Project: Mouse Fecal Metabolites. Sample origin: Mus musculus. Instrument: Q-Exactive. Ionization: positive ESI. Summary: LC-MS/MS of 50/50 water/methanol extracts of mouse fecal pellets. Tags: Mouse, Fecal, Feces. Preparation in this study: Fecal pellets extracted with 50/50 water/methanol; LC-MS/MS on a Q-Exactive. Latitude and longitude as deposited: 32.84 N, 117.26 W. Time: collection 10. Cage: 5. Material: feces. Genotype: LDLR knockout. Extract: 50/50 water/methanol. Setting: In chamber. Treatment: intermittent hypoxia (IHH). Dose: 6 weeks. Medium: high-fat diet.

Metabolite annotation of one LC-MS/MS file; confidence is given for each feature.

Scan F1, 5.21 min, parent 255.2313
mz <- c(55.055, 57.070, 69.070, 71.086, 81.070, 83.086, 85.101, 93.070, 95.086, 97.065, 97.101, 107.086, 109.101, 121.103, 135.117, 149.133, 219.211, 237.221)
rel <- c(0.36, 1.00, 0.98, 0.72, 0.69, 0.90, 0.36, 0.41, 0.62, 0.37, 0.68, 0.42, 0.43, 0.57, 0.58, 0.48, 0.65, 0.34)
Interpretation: The ion is C16H31O2+. Class: Fatty Acyls. (p = 1.00).
Peak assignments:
55.055 C4H7+
57.070 C4H9+
69.070 C5H9+
71.086 C5H11+
81.070 C6H9+
83.086 C6H11+
85.101 C6H13+
93.070 C7H9+
95.086 C7H11+
97.065 C6H9O+
97.101 C7H13+
107.086 C8H11+
109.101 C8H13+
135.117 C10H15+
219.211 C16H27+ (2 H2O lost)
237.221 C16H29O+ (H2O lost)

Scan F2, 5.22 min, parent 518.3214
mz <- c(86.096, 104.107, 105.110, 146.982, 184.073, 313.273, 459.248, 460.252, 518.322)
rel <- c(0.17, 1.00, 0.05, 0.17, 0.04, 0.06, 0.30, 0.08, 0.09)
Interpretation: Lipid LPC 16:0 (C24H50NO7P, [M+Na]+), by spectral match. (lysophosphatidylcholine).
Peak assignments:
86.096 C5H12N+
104.107 C5H14NO+
146.982 C2H5NaO4P+
313.273 C19H37O3+
459.248 C21H41NaO7P+ (C3H9N lost)
518.322 precursor

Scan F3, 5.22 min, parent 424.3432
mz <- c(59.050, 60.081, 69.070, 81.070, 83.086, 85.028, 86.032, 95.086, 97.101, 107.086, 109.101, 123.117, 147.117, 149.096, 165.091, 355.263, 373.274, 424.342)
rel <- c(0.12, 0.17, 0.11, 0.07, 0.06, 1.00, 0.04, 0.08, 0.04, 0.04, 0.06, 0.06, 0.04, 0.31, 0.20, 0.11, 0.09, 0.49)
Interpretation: The ion is C25H46NO4+. Class: Fatty Acyls. (p = 1.00).
Peak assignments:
59.050 C3H7O+
60.081 C3H10N+
69.070 C5H9+
81.070 C6H9+
83.086 C6H11+
85.028 C4H5O2+
95.086 C7H11+
97.101 C7H13+
107.086 C8H11+
109.101 C8H13+
123.117 C9H15+
147.117 C11H15+
149.096 C10H13O+
165.091 C10H13O2+
424.342 precursor

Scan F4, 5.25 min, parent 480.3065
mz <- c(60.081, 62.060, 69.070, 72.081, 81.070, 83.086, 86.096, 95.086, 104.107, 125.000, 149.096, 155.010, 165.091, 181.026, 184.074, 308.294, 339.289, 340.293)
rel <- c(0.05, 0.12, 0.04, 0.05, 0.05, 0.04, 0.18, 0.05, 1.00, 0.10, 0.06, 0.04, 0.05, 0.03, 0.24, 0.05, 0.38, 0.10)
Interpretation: The ion is C23H47NO7P+. Class: Glycerophospholipids. (p = 0.99).
Peak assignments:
60.081 C3H10N+
62.060 C2H8NO+
69.070 C5H9+
72.081 C4H10N+
81.070 C6H9+
86.096 C5H12N+
95.086 C7H11+
104.107 C5H14NO+
125.000 C2H6O4P+
149.096 C10H13O+
155.010 C3H8O5P+
165.091 C10H13O2+
184.074 C5H15NO4P+
308.294 C20H38NO+
339.289 C21H39O3+

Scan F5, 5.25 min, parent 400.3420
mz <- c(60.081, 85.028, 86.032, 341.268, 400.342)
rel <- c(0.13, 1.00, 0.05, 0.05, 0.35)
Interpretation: The ion is C23H46NO4+. Class: Fatty Acyls. (p = 1.00).
Peak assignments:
60.081 C3H10N+
85.028 C4H5O2+
341.268 C20H37O4+ (C3H9N lost)
400.342 precursor

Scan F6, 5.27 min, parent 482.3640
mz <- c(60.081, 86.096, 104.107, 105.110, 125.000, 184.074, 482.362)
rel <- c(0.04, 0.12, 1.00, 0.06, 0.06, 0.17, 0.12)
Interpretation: LPC O-16:0, C24H52NO6P, [M+H]+ (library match). Compound class: ether lysophosphatidylcholine.
Peak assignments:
60.081 C3H10N+
86.096 C5H12N+
104.107 C5H14NO+
125.000 C2H6O4P+
184.074 C5H15NO4P+
482.362 precursor

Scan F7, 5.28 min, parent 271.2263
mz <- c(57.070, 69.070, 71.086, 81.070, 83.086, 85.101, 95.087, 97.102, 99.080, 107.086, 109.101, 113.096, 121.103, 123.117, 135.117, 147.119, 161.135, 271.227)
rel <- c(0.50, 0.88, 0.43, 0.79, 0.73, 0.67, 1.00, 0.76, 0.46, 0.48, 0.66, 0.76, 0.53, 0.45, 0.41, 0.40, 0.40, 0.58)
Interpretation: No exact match. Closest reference: FA 18:2;O ([M+H]+ 297.2424), shifted by -26.0157 (-C2H2). So [M+H]+ of C16H30O3. Suggests C2H2 fewer. The link is tentative.
Peak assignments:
57.070 C4H9+
69.070 C5H9+
71.086 C5H11+
81.070 C6H9+
83.086 C6H11+
85.101 C6H13+
95.087 C7H11+
97.102 C7H13+
99.080 C6H11O+
107.086 C8H11+
109.101 C8H13+
113.096 C7H13O+
123.117 C9H15+
135.117 C10H15+
271.227 precursor

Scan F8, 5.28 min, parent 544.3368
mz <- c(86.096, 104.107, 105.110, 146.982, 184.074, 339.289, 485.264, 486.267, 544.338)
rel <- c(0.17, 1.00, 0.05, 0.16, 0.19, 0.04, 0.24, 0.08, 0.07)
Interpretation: Lipid LPC 18:1 (C26H52NO7P, [M+Na]+), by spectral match. Compound class: lysophosphatidylcholine.
Peak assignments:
86.096 C5H12N+
104.107 C5H14NO+
146.982 C2H5NaO4P+
485.264 C23H43NaO7P+ (C3H9N lost)
544.338 precursor

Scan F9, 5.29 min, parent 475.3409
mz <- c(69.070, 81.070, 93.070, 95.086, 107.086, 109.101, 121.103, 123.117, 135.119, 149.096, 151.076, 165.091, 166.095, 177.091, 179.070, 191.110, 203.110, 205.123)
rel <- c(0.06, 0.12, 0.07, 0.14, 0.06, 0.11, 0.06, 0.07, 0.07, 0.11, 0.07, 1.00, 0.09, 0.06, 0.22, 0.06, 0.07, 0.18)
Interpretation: The ion is C29H47O5+. Class: Prenol lipids. (p = 0.99).
Peak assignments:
69.070 C5H9+
81.070 C6H9+
93.070 C7H9+
95.086 C7H11+
107.086 C8H11+
109.101 C8H13+
123.117 C9H15+
149.096 C10H13O+
151.076 C9H11O2+
165.091 C10H13O2+
177.091 C11H13O2+
179.070 C10H11O3+
205.123 C13H17O2+

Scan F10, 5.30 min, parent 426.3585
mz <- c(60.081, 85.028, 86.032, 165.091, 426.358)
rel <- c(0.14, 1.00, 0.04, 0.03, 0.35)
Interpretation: The ion is C25H48NO4+. Class: Fatty Acyls. (p = 1.00).
Peak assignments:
60.081 C3H10N+
85.028 C4H5O2+
426.358 precursor

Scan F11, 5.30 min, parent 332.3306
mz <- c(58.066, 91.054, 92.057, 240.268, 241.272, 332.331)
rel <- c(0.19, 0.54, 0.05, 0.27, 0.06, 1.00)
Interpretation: [M]+ of C23H42N: Benzyl-dimethyl-tetradecylammonium, CCCCCCCCCCCCCC[N+](C)(C)Cc1ccccc1, or an isomer much like it. Class: Benzene and substituted derivatives. (p = 0.97).
Peak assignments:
58.066 C3H8N+
91.054 C7H7+
240.268 C16H34N+ (C7H8 lost)
332.331 precursor
Chance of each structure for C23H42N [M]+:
Benzyl-dimethyl-tetradecylammonium, CCCCCCCCCCCCCC[N+](C)(C)Cc1ccccc1: 0.97
none of these: 0.03

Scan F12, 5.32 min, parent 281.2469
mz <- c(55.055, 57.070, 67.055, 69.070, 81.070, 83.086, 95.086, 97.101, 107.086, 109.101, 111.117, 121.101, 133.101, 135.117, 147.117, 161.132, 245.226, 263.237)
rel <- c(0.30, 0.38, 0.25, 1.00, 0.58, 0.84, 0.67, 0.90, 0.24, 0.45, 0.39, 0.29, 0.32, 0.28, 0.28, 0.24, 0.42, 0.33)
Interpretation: The ion is C18H33O2+. Class: Fatty Acyls. (p = 1.00).
Peak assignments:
55.055 C4H7+
57.070 C4H9+
67.055 C5H7+
69.070 C5H9+
81.070 C6H9+
83.086 C6H11+
95.086 C7H11+
97.101 C7H13+
107.086 C8H11+
109.101 C8H13+
111.117 C8H15+
121.101 C9H13+
133.101 C10H13+
135.117 C10H15+
147.117 C11H15+
245.226 C18H29+ (2 H2O lost)
263.237 C18H31O+ (H2O lost)

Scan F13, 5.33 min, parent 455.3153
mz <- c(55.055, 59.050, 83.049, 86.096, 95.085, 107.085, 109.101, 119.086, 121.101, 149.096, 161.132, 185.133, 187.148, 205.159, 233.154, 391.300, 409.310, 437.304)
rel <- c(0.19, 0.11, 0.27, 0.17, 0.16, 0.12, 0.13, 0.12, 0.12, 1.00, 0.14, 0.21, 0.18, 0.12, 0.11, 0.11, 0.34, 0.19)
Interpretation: Precursor ion composition C29H43O4+; no structure assigned.
Peak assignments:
55.055 C4H7+
59.050 C3H7O+
83.049 C5H7O+
95.085 C7H11+
107.085 C8H11+
109.101 C8H13+
119.086 C9H11+
121.101 C9H13+
149.096 C10H13O+
161.132 C12H17+
185.133 C14H17+
187.148 C14H19+
205.159 C14H21O+
233.154 C15H21O2+
391.300 C28H39O+ (CH2O2 + H2O lost)
409.310 C28H41O2+ (CH2O2 lost)
437.304 C29H41O3+ (H2O lost)

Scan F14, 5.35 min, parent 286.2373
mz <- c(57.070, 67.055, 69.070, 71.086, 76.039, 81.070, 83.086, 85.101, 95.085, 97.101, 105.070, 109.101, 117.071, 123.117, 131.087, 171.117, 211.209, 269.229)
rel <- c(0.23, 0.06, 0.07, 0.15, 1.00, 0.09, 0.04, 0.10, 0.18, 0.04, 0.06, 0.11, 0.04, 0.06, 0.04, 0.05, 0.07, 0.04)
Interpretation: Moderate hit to Gly-C14:0, CCCCCCCCCCCCCC(=O)NCC(=O)O; C16H31NO3 as [M+H]+. The formula is firmer than the structure. Branching and double-bond position are not determined by this spectrum. (Organic acids and derivatives / Carboxylic acids and derivatives).
Peak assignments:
57.070 C4H9+
67.055 C5H7+
69.070 C5H9+
71.086 C5H11+
76.039 C2H6NO2+
81.070 C6H9+
83.086 C6H11+
85.101 C6H13+
95.085 C7H11+
97.101 C7H13+
109.101 C8H13+
123.117 C9H15+

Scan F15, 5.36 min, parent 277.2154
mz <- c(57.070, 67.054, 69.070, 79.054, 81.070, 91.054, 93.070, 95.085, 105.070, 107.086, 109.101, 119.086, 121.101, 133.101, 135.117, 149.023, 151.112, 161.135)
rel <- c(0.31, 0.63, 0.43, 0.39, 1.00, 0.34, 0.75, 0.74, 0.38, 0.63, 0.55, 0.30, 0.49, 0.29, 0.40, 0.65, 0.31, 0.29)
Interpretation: [M+H]+ of FA 18:4, C18H28O2; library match, given at the level the spectrum supports. (fatty acid).
Peak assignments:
57.070 C4H9+
67.054 C5H7+
69.070 C5H9+
79.054 C6H7+
81.070 C6H9+
91.054 C7H7+
93.070 C7H9+
95.085 C7H11+
105.070 C8H9+
107.086 C8H11+
109.101 C8H13+
119.086 C9H11+
121.101 C9H13+
133.101 C10H13+
135.117 C10H15+
151.112 C10H15O+

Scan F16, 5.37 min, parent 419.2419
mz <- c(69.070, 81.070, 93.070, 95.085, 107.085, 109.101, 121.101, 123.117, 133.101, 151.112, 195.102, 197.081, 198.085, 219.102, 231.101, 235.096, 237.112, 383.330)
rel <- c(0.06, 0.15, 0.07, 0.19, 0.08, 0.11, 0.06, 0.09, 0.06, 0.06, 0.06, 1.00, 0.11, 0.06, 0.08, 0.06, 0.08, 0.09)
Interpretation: The ion is C24H35O6+. Class: Prenol lipids. (p = 1.00).
Peak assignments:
69.070 C5H9+
81.070 C6H9+
93.070 C7H9+
95.085 C7H11+
107.085 C8H11+
109.101 C8H13+
121.101 C9H13+
123.117 C9H15+
133.101 C10H13+
151.112 C10H15O+
195.102 C11H15O3+
197.081 C10H13O4+
219.102 C13H15O3+
231.101 C14H15O3+
235.096 C13H15O4+
237.112 C13H17O4+

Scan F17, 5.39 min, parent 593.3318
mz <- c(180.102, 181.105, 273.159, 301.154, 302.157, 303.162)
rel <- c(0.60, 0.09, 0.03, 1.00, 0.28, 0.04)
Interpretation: The ion is C33H45N4O6+. Class: Tetrapyrroles and derivatives. (p = 1.00).
Peak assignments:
180.102 C10H14NO2+
301.154 C17H21N2O3+

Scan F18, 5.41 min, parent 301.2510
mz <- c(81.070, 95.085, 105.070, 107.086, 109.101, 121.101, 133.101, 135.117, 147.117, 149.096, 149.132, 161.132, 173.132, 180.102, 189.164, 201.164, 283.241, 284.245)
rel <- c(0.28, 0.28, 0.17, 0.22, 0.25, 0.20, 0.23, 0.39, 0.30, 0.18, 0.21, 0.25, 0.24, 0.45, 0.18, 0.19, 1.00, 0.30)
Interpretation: The ion is C21H33O+. (p = 0.99).
Peak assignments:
81.070 C6H9+
95.085 C7H11+
105.070 C8H9+
107.086 C8H11+
109.101 C8H13+
121.101 C9H13+
133.101 C10H13+
135.117 C10H15+
147.117 C11H15+
149.096 C10H13O+
149.132 C11H17+
161.132 C12H17+
173.132 C13H17+
189.164 C14H21+
201.164 C15H21+
283.241 C21H31+ (H2O lost)
Chance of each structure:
3alpha-hydroxy-5alpha-pregnan-20-one, CC(=O)C1CCC2C3CCC4CC(O)CCC4(C)C3CCC12C as [M+H-H2O]+: 0.16
5alpha-Pregn-2-en-20-one, CC(=O)C1CCC2C3CCC4CC=CCC4(C)C3CCC12C as [M+H]+: 0.04
none of these: 0.80

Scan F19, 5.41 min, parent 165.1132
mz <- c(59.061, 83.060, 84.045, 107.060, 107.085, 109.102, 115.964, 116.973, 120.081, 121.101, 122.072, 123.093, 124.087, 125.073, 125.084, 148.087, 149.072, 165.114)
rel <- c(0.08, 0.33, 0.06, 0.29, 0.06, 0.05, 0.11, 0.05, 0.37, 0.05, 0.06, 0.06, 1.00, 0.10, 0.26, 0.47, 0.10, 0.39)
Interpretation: The ion is C8H13N4+. (p = 1.00).
Peak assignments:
59.061 C2H7N2+
83.060 C4H7N2+ (C4H6N2 lost)
107.060 C6H7N2+ (C2H6N2 lost)
122.072 C6H8N3+ (C2H5N lost)
124.087 C6H10N3+ (C2H3N lost)
148.087 C8H10N3+ (NH3 lost)
165.114 precursor

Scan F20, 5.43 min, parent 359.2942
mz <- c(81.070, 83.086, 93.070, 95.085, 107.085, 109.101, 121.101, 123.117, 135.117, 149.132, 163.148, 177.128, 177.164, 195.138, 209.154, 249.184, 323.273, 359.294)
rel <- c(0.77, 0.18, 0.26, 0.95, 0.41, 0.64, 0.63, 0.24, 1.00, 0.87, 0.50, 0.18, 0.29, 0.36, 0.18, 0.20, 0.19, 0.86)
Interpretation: The ion is C24H39O2+. Class: Steroids and steroid derivatives. (p = 1.00).
Peak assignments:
81.070 C6H9+
83.086 C6H11+
93.070 C7H9+
95.085 C7H11+
107.085 C8H11+
109.101 C8H13+
121.101 C9H13+
123.117 C9H15+
135.117 C10H15+
149.132 C11H17+
163.148 C12H19+
177.128 C12H17O+
177.164 C13H21+
195.138 C12H19O2+
209.154 C13H21O2+
249.184 C16H25O2+
323.273 C24H35+ (2 H2O lost)
359.294 precursor

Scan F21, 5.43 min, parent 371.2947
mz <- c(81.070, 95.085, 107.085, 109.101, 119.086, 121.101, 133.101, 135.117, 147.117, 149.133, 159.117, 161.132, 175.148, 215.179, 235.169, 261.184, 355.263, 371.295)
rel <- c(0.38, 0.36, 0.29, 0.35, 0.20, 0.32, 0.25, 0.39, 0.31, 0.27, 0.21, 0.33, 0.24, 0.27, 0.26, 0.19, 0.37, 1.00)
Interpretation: The ion is C25H39O2+. Class: Steroids and steroid derivatives. (p = 0.99).
Peak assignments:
81.070 C6H9+
95.085 C7H11+
107.085 C8H11+
109.101 C8H13+
119.086 C9H11+
121.101 C9H13+
133.101 C10H13+
135.117 C10H15+
147.117 C11H15+
149.133 C11H17+
159.117 C12H15+
161.132 C12H17+
175.148 C13H19+
215.179 C16H23+
235.169 C15H23O2+
261.184 C17H25O2+
355.263 C24H35O2+ (CH4 lost)
371.295 precursor

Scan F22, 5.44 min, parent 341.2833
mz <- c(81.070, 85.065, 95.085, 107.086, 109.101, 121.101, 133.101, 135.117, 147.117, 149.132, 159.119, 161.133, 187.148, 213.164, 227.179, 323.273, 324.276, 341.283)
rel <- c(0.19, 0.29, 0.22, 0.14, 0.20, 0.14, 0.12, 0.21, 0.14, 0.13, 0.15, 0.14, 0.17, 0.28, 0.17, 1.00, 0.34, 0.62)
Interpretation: The ion is C24H37O+. Class: Steroids and steroid derivatives. (p = 1.00).
Peak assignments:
81.070 C6H9+
85.065 C5H9O+
95.085 C7H11+
107.086 C8H11+
109.101 C8H13+
121.101 C9H13+
133.101 C10H13+
135.117 C10H15+
147.117 C11H15+
149.132 C11H17+
161.133 C12H17+
187.148 C14H19+
213.164 C16H21+
227.179 C17H23+
323.273 C24H35+ (H2O lost)
341.283 precursor

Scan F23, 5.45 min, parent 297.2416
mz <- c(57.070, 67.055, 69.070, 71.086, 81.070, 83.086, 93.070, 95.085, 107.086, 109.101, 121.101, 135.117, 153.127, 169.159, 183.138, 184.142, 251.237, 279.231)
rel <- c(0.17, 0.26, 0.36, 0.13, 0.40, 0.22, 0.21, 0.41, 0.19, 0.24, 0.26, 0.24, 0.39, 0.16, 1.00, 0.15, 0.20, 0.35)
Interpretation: The ion is C18H33O3+. (p = 1.00).
Peak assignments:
57.070 C4H9+
67.055 C5H7+
69.070 C5H9+
71.086 C5H11+
81.070 C6H9+
83.086 C6H11+
93.070 C7H9+
95.085 C7H11+
107.086 C8H11+
109.101 C8H13+
121.101 C9H13+
135.117 C10H15+
153.127 C10H17O+
169.159 C11H21O+
183.138 C11H19O2+
251.237 C17H31O+ (CH2O2 lost)
279.231 C18H31O2+ (H2O lost)

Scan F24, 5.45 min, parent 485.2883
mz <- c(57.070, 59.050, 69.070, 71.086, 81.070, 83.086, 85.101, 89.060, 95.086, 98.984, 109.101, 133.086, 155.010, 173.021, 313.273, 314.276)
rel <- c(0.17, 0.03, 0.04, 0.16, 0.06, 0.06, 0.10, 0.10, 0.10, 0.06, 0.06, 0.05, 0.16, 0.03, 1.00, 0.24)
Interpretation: C22H45O9P, [M+H]+: LPG 16:0 or an isomer (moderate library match). (lysophosphatidylglycerol).
Peak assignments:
109.101 C8H13+
155.010 C3H8O5P+
173.021 C3H10O6P+
313.273 C19H37O3+

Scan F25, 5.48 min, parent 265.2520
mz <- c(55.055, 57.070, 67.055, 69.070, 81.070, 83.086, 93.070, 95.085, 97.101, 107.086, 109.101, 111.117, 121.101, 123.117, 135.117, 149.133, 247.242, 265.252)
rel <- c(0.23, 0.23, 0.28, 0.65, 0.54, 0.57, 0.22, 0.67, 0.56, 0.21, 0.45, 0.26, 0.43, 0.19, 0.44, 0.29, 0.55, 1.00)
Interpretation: The ion is C18H33O+. Class: Fatty Acyls. (p = 1.00).
Peak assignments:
55.055 C4H7+
57.070 C4H9+
67.055 C5H7+
69.070 C5H9+
81.070 C6H9+
83.086 C6H11+
93.070 C7H9+
95.085 C7H11+
97.101 C7H13+
107.086 C8H11+
109.101 C8H13+
111.117 C8H15+
121.101 C9H13+
123.117 C9H15+
135.117 C10H15+
149.133 C11H17+
247.242 C18H31+ (H2O lost)
265.252 precursor

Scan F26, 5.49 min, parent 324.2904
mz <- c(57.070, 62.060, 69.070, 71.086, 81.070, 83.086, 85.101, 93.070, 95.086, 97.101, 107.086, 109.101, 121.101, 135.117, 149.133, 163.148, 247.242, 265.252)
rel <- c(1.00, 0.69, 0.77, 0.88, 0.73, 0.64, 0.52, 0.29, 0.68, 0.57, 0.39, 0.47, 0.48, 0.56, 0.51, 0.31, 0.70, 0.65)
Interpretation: [M+H]+ of NAE 18:2, C20H37NO2 (rule-based lipid annotation).
Peak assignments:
57.070 C4H9+
62.060 C2H8NO+
69.070 C5H9+
71.086 C5H11+
81.070 C6H9+
83.086 C6H11+
85.101 C6H13+
93.070 C7H9+
95.086 C7H11+
97.101 C7H13+
107.086 C8H11+
109.101 C8H13+
121.101 C9H13+
135.117 C10H15+
149.133 C11H17+
163.148 C12H19+
247.242 C18H31+ (C2H7NO2 lost)
265.252 C18H33O+ (C2H5NO lost)

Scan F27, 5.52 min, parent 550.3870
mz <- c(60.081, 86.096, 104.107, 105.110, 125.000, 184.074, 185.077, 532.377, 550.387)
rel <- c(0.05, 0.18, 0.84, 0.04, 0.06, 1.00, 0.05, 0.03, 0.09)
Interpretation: lysophosphatidylcholine; LPC 20:1; C28H56NO7P; [M+H]+. Double-bond position and branching are not determined.
Peak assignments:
60.081 C3H10N+
86.096 C5H12N+
104.107 C5H14NO+
125.000 C2H6O4P+
184.074 C5H15NO4P+
550.387 precursor

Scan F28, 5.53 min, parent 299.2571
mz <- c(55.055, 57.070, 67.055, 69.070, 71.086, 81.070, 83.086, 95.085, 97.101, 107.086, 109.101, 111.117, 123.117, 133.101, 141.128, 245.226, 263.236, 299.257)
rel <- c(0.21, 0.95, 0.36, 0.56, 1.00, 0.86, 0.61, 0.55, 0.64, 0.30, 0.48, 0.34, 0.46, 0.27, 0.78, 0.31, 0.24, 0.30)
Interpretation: The ion is C18H35O3+. Class: Fatty Acyls. (p = 1.00).
Peak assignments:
55.055 C4H7+
57.070 C4H9+
67.055 C5H7+
69.070 C5H9+
71.086 C5H11+
81.070 C6H9+
83.086 C6H11+
95.085 C7H11+
97.101 C7H13+
107.086 C8H11+
109.101 C8H13+
111.117 C8H15+
123.117 C9H15+
133.101 C10H13+
141.128 C9H17O+
245.226 C18H29+ (3 H2O lost)
263.236 C18H31O+ (2 H2O lost)
299.257 precursor

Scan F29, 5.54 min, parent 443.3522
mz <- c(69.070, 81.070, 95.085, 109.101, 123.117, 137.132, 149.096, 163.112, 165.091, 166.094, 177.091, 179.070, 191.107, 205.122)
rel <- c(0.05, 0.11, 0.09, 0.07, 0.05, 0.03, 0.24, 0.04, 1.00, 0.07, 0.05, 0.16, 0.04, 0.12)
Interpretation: The ion is C29H47O3+. Class: Prenol lipids. (p = 1.00).
Peak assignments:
69.070 C5H9+
81.070 C6H9+
95.085 C7H11+
109.101 C8H13+
123.117 C9H15+
149.096 C10H13O+
165.091 C10H13O2+
177.091 C11H13O2+
179.070 C10H11O3+
205.122 C13H17O2+
